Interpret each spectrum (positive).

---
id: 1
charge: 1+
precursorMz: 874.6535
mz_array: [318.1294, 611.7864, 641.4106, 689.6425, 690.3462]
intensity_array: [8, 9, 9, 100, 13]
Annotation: phosphatidylserine; PS 42:1; C48H92NO10P; [M+H]+. Only the total of carbons and double bonds is known.

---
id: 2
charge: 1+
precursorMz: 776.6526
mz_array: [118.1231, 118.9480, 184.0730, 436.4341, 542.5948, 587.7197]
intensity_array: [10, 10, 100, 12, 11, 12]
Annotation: Lipid: PC O-36:0 (C44H90NO7P, [M+H]+).

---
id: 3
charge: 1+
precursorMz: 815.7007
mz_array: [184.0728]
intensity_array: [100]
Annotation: [M+H]+ of SM 42:1;O2, C47H95N2O6P (rule-based lipid annotation). Only the total of carbons and double bonds is known.

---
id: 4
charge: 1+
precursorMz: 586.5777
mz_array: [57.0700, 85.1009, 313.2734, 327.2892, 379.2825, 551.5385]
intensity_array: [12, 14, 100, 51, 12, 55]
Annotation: Ion C36H76NO4+, likely [M+NH4]+ of C36H72O4; structure open. Class: Glycerolipids.

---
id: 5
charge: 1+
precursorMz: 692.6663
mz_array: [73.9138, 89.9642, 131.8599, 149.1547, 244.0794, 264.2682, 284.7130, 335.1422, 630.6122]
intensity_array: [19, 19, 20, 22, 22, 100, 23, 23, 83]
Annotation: Not annotated.

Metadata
Species: Homo sapiens
Mass spectrometer: Thermo Q Exactive Orbitrap
Material: prostate cancer cells
Extract: butanol-methanol 1:1
Strain: CWR22res
Genotype: THEM6 overexpression
Sample metadata: condition: CWR22res_T6_OE; chromatography: Reversed phase; Acquity CSH C18 (100 x 2.1mm, 1.7um)
Project: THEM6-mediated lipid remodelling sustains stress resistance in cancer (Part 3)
